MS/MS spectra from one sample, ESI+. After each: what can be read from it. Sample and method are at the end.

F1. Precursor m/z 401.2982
57.0703:5[C4H9+] 69.0702:3[C5H9+] 70.0291:5[C3H4NO+] 74.0239:4[C2H4NO2+] 81.0701:4[C6H9+] 83.0857:3[C6H11+] 87.0554:36[C3H7N2O+] 88.0394:86[C3H6NO2+] 97.1011:5[C7H13+] 116.0342:6[C4H6NO3+] 133.0602:100[C4H9N2O3+] 135.1163:3[C10H15+] 149.1317:4[C11H17+] 233.2256:5[C17H29+] 251.2355:5[C17H31O+] 268.2628:5[C17H34NO+] 338.2656:4 366.2613:7[C21H36NO4+ (H2O + NH3 lost)]
Result: Level 3: related to the [M+H]+ ion of 3-hydroxyhexadecanoyl asparagine, CCCCCCCCCCCCCC(O)CC(=O)NC(CC(N)=O)C(=O)O, with +CH2 (+14.0157 Da). So [M+H]+ of C21H40N2O5. Likely change: one more CH2 (methylated form or homolog). RT 20.2 min.

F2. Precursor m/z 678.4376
57.0705:40[C4H9+] 74.0969:5 87.0442:45[C4H7O2+] 89.0598:40[C4H9O2+] 103.0388:100[C4H7O3+] 121.0647:7[C8H9O+] 131.0698:10[C6H11O3+] 133.0852:21[C6H13O3+] 165.0906:6[C10H13O2+] 184.0731:10[C9H12O4+•] 219.0686:5 233.1897:25[C16H25O+] 277.2154:38[C18H29O2+] 345.6917:5 627.4467:5
Result: Likely formula C34H60O12 ([M+NH4]+, ion C34H64NO12+). RT 20.2 min.
Ranked candidates for C34H60O12 [M+NH4]+: CC(C)(C)CC(C)(C)c1ccc(OCCOCCOCCOCCOCCOCCOCCOCCOCCOCC(=O)O)cc1 (in silico), p=13%; CCCCCCCCc1ccc(OCCOCCOCCOCCOCCOCCOCCOCCOCCOCC(=O)O)cc1, p=9%; not listed, p=78%

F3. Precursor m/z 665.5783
55.0711:2 63.0587:2 70.0655:27[C4H8N+] 87.0928:2 100.1274:2 115.0864:100[C5H11N2O+] 116.0705:9[C5H10NO2+] 133.0970:3 195.1419:2 237.2210:4 333.2865:3 351.2999:19[C21H39N2O2+] 352.2827:13[C21H38NO3+] 369.3109:8[C21H41N2O3+] 393.6822:2 422.0565:2 539.2562:3
Result: Likely formula C40H76N2O5 ([M+H]+, ion C40H77N2O5+). Class: Carboxylic acids and derivatives. RT 19.3 min.
Ranked candidates for C40H76N2O5 [M+H]+: CCCCCCCCCCCCCC(CC(=O)NC(CCCN)C(=O)O)OC(=O)CCCCCCCCCC1CC1CCCCCC, p=47%; CCCCCCCCCC=CCCCCCCCC(=O)OC(CCCCCCCC)CCCCCCC(=O)NC(CCCN)C(=O)O, p=12%; CCCCCCC=CCCCCCCCC(=O)OC(CCCCCCCCCC)CCCCCCCC(=O)NC(CCCN)C(=O)O, p=3%; not listed, p=38%

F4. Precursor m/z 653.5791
70.0655:29[C4H8N+] 115.0863:100[C5H11N2O+] 116.0703:7[C5H10NO2+] 133.0973:3 333.3238:2 361.3193:8 379.3313:21[C23H43N2O2+] 380.3137:8[C23H42NO3+] 397.3406:9[C23H45N2O3+]
Result: Likely formula C39H76N2O5 ([M+H]+, ion C39H77N2O5+). Class: Carboxylic acids and derivatives. RT 19.9 min.
Ranked candidates for C39H76N2O5 [M+H]+: CCCCCCCCCCCCCCCC(=O)OC(CCCCCCCCCCCCCCC)CC(=O)NC(CCCN)C(=O)O, p=45%; not listed, p=55%

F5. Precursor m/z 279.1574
57.0704:8[C4H9+] 149.0227:100[C8H5O3+]
Result: Likely formula C16H22O4 ([M+H]+, ion C16H23O4+). RT 20.4 min.
Ranked candidates for C16H22O4 [M+H]+: Dibutyl phthalate, CCCCOC(=O)c1ccccc1C(=O)OCCCC, p=30%; Diisobutyl phthalate, CC(C)COC(=O)c1ccccc1C(=O)OCC(C)C, p=11%; MEHP, CCCCC(CC)COC(=O)c1ccccc1C(=O)O, p=4%; Octyl hydrogen phthalate, CCCCCCCCOC(=O)c1ccccc1C(=O)O, p=4%; not listed, p=51%

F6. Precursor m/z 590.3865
57.0704:33[C4H9+] 74.0967:3 87.0441:57[C4H7O2+] 89.0598:20[C4H9O2+] 103.0389:100[C4H7O3+] 121.0644:16[C8H9O+] 131.0696:16[C6H11O3+] 133.0852:15[C6H13O3+] 135.0800:4[C9H11O+] 147.0645:13[C6H11O4+] 147.0796:9[C10H11O+] 165.0904:18[C10H13O2+] 175.0958:11[C8H15O4+] 209.1169:5[C12H17O3+] 233.1884:23[C16H25O+] 250.2518:8[C17H32N+] 277.2147:32[C18H29O2+] 332.2238:4
Result: Likely formula C30H52O10 ([M+NH4]+, ion C30H56NO10+). Class: Benzene and substituted derivatives. RT 20.3 min.
Ranked candidates for C30H52O10 [M+NH4]+: CC(C)(C)CC(C)(C)c1ccc(OCCOCCOCCOCCOCCOCCOCCOCC(=O)O)cc1 (in silico), p=19%; CCCCCCCCc1ccc(OCCOCCOCCOCCOCCOCCOCCOCC(=O)O)cc1, p=8%; not listed, p=73%

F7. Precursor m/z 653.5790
70.0654:28[C4H8N+] 115.0863:100[C5H11N2O+] 116.0704:7[C5H10NO2+] 141.0654:3 361.3192:10 371.3251:3 379.3299:17[C23H43N2O2+] 380.3155:13[C23H42NO3+] 397.3397:8[C23H45N2O3+] 404.1194:2 471.4280:2
Result: Likely formula C39H76N2O5 ([M+H]+, ion C39H77N2O5+). Class: Carboxylic acids and derivatives. RT 19.6 min.
Ranked candidates for C39H76N2O5 [M+H]+: CCCCCCCCCCCCCCCC(=O)OC(CCCCCCCCCCCCCCC)CC(=O)NC(CCCN)C(=O)O, p=45%; not listed, p=55%

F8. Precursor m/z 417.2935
60.0448:5[C2H6NO+] 79.9858:3 106.0496:39[C3H8NO3+] 116.0343:5[C4H6NO3+] 145.0600:100[C5H9N2O3+] 163.0705:8[C5H11N2O4+] 237.2197:36[C16H29O+] 266.2465:14[C17H32NO+] 284.2561:4 295.0639:4 312.2514:4 381.2713:7
Result: Likely formula C21H40N2O6 ([M+H]+, ion C21H41N2O6+). Class: Carboxylic acids and derivatives. RT 19.2 min.
Ranked candidates for C21H40N2O6 [M+H]+: CCCCCCCCCCCCCC(O)CC(=O)NCC(=O)NC(CO)C(=O)O (in silico), p=15%; CC(C)CCCCCCCCCCC(O)CC(=O)NCC(=O)NC(CO)C(=O)O (in silico), p=6%; not listed, p=79%

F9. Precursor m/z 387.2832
69.0703:3 70.0290:4[C3H4NO+] 71.0858:3 74.0241:3 81.0703:2 83.0858:7[C6H11+] 85.1015:2 87.0554:35[C3H7N2O+] 88.0394:84[C3H6NO2+] 97.1010:7[C7H13+] 116.0341:4[C4H6NO3+] 133.0602:100[C4H9N2O3+] 149.1324:3 219.2102:2 237.2206:3 254.2476:2 324.2534:2 352.2468:7[C20H34NO4+ (H2O + NH3 lost)]
Result: Likely formula C20H38N2O5 ([M+H]+, ion C20H39N2O5+). RT 19.1 min.

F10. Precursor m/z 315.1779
89.0598:54[C4H9O2+] 93.0700:9[C7H9+] 119.0490:2 121.0645:100[C8H9O+] 133.0854:16[C6H13O3+] 147.0797:6[C10H11O+] 165.0903:24[C10H13O2+] 209.1165:2 315.1764:8[C16H27O6+ precursor]
Result: The ion is C16H27O6+. Class: Phenol ethers. May be an in-source fragment. RT 20.5 min.

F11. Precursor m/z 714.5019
57.0704:27[C4H9+] 67.0546:10[C5H7+] 71.0859:17[C5H11+] 81.0701:20[C6H9+] 83.0858:10[C6H11+] 85.1012:10[C6H13+] 93.0698:23[C7H9+] 95.0856:26[C7H11+] 97.1011:7[C7H13+] 107.0853:15[C8H11+] 109.1012:8[C8H13+] 121.1008:10[C9H13+] 168.0778:8[C5H15NO3P+] 177.1632:8[C13H21+] 184.0724:64[C5H15NO4P+] 313.2721:100[C19H37O3+] 367.2843:7[C22H39O4+] 573.4865:31[C37H65O4+]
Result: The ion is C39H73NO8P+. Class: Glycerophospholipids. RT 20.3 min.

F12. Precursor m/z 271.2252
57.0705:18[C4H9+] 67.0546:9[C5H7+] 69.0704:49[C5H9+] 71.0860:62[C5H11+] 81.0701:29[C6H9+] 83.0857:48[C6H11+] 95.0856:36[C7H11+] 97.0648:8[C6H9O+] 97.1010:43[C7H13+] 99.0804:100[C6H11O+] 109.1010:30[C8H13+] 111.1164:13[C8H15+] 121.1008:29[C9H13+] 123.1163:27[C9H15+] 137.1321:20[C10H17+] 147.1165:8 217.1940:22 225.2207:12
Result: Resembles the [M+H]+ spectrum of FA 14:1 (m/z 227.2006); the precursor differs by +C2H4O. So [M+H]+ of C16H30O3. Treat the relationship as a lead only. RT 20.4 min.

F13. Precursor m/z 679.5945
70.0655:33[C4H8N+] 115.0863:100[C5H11N2O+] 116.0709:4[C5H10NO2+] 125.0173:3 151.0892:3 168.8768:3 184.0733:4 265.2506:4 324.9449:3 361.3195:12[C23H41N2O+] 379.3309:21[C23H43N2O2+] 380.3151:10[C23H42NO3+] 397.3409:12[C23H45N2O3+] 573.1809:3 631.8726:3
Result: Likely formula C41H78N2O5 ([M+H]+, ion C41H79N2O5+). Class: Carboxylic acids and derivatives. RT 20.0 min.
Ranked candidates for C41H78N2O5 [M+H]+: CCCCCCCCC=CCCCCCCCC(=O)OC(CCCCCCCCCCCCCCC)CC(=O)NC(CCCN)C(=O)O (in silico), p=13%; CCCCCCCCC=CCCCCCCCC(=O)OC(CCCCCCCCC)CCCCCCCC(=O)NC(CCCN)C(=O)O, p=6%; CCCCCCCCC=CCCCCCCCC(=O)OC(CCCCCC)CCCCCCCCCCC(=O)NC(CCCN)C(=O)O (in silico), p=3%; not listed, p=78%

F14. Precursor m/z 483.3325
57.0704:44[C4H9+] 71.0858:52[C5H11+] 89.0598:55 93.0005:37[C2H5O2S+] 101.0960:12[C6H13O+] 121.0314:43[C4H9O2S+] 145.1216:10[C8H17O2+] 165.0573:69[C6H13O3S+] 183.0678:22[C6H15O4S+] 209.0833:12[C8H17O4S+] 227.0938:28[C8H19O5S+] 271.1195:14[C10H23O6S+] 277.1818:100[C14H29O3S+] 315.1457:12[C12H27O7S+] 321.2081:16[C16H33O4S+] 371.2078:10[C16H35O7S+] 427.2703:13[C20H43O7S+ (C4H8 lost)] 483.3332:14[C24H51O7S+ precursor]
Result: The ion is C24H51O7S+. Another ion of the same compound would help confirm this. RT 19.6 min.

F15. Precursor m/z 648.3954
57.0704:27[C4H9+] 71.0859:47[C5H11+] 93.0004:19 103.0211:18 121.0314:57 139.0418:44 147.0468:27 184.0726:100[C5H15NO4P+] 217.1611:62 251.1669:39[C18H21N+•] 261.1870:25 277.1824:40[C20H23N+•] 327.1635:22 353.1798:43 371.1908:23 397.2056:26 507.4392:60 603.3407:76[C34H52O7P+ (C2H7N lost)]
Result: Level 3: PC O-28:8 | C36H58NO7P | [M+H]+. RT 19.5 min.

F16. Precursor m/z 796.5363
57.0704:44[C4H9+] 87.0442:25[C4H7O2+] 89.0598:100[C4H9O2+] 121.0644:11[C8H9O+] 131.0697:8[C6H11O3+] 133.0854:56[C6H13O3+] 147.0791:13[C10H11O+] 149.0952:3 165.0906:9[C10H13O2+] 175.0965:2 177.1115:12[C8H17O4+] 184.0722:7 233.1882:36[C16H25O+] 259.1588:2 259.2030:2 277.2148:39[C18H29O2+] 776.2590:3
Result: Likely formula C40H74O14 ([M+NH4]+, ion C40H78NO14+). Class: Benzene and substituted derivatives. RT 19.7 min.
Ranked candidates for C40H74O14 [M+NH4]+: Triton X-100.13, CC(C)(C)CC(C)(C)c1ccc(OCCOCCOCCOCCOCCOCCOCCOCCOCCOCCOCCOCCOCCO)cc1, p=48%; CCCCCCCCc1ccc(OCCOCCOCCOCCOCCOCCOCCOCCOCCOCCOCCOCCOCCO)cc1, p=15%; not listed, p=37%

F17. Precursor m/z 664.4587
57.0705:50[C4H9+] 73.0653:3 87.0442:25[C4H7O2+] 89.0598:100[C4H9O2+] 121.0645:19[C8H9O+] 131.0696:3 133.0853:69[C6H13O3+] 147.0797:14[C10H11O+] 149.0955:3 163.1114:2 165.0904:20[C10H13O2+] 177.1112:13[C8H17O4+] 184.0724:7 191.1070:2 209.1164:3 233.1894:34[C16H25O+] 277.2147:49[C18H29O2+] 496.2687:3
Result: Likely formula C34H62O11 ([M+NH4]+, ion C34H66NO11+). RT 20.0 min.
Ranked candidates for C34H62O11 [M+NH4]+: Oxtoxynol-10, CC(C)(C)CC(C)(C)c1ccc(OCCOCCOCCOCCOCCOCCOCCOCCOCCOCCO)cc1, p=48%; CCCCCCCCc1ccc(OCCOCCOCCOCCOCCOCCOCCOCCOCCOCCO)cc1, p=10%; not listed, p=42%

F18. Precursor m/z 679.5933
70.0655:35[C4H8N+] 97.1013:2 115.0864:100[C5H11N2O+] 116.0704:10[C5H10NO2+] 141.0651:3 265.2508:3 361.3184:8 379.3296:18[C23H43N2O2+] 380.3148:7[C23H42NO3+] 397.3397:12[C23H45N2O3+]
Result: Likely formula C41H78N2O5 ([M+H]+, ion C41H79N2O5+). Class: Carboxylic acids and derivatives. RT 20.5 min.
Ranked candidates for C41H78N2O5 [M+H]+: CCCCCCCCC=CCCCCCCCC(=O)OC(CCCCCCCCCCCCCCC)CC(=O)NC(CCCN)C(=O)O (in silico), p=13%; CCCCCCCCC=CCCCCCCCC(=O)OC(CCCCCCCCC)CCCCCCCC(=O)NC(CCCN)C(=O)O, p=6%; CCCCCCCCC=CCCCCCCCC(=O)OC(CCCCCC)CCCCCCCCCCC(=O)NC(CCCN)C(=O)O (in silico), p=3%; not listed, p=78%

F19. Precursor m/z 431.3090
60.0450:7[C2H6NO+] 65.9478:3 66.9086:14 66.9124:6 106.0495:34[C3H8NO3+] 131.8674:3 145.0602:100[C5H9N2O3+] 163.0703:14[C5H11N2O4+] 233.2252:5[C17H29+] 234.9212:3 244.8215:4 251.2355:4 280.2621:21[C18H34NO+] 298.2719:8[C18H36NO2+] 383.2332:4 395.2877:5[C22H39N2O4+ (2 H2O lost)] 413.3017:7[C22H41N2O5+ (H2O lost)]
Result: Likely formula C22H42N2O6 ([M+H]+, ion C22H43N2O6+). Class: Carboxylic acids and derivatives. RT 20.1 min.
Ranked candidates for C22H42N2O6 [M+H]+: N-3-hydroxy-13-methyl-hexadecanoyl glycyl-serine, CC(C)CCCCCCCCCCCC(O)CC(=O)NCC(=O)NC(CO)C(=O)O, p=30%; CCCC(C)CCCCCCCCCC(O)CC(=O)NCC(=O)NC(CO)C(=O)O, p=7%; CCCCCCCCCCCCCCC(O)CC(=O)NCC(=O)NC(CO)C(=O)O (in silico), p=5%; not listed, p=58%

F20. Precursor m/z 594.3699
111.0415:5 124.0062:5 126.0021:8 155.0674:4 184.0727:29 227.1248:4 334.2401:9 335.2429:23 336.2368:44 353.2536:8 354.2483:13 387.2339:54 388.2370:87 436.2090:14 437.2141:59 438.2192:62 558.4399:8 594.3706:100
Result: No annotation. RT 19.3 min.

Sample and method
Sample origin: Olleya marilimosa
Mass spectrometer: Q Exactive Plus
Preparation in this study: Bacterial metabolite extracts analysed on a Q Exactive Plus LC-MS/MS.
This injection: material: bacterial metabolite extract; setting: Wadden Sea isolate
Dataset: microbeMASST submission MPI Bremen
Keywords: Bacteria, Metabolite extract
Accession: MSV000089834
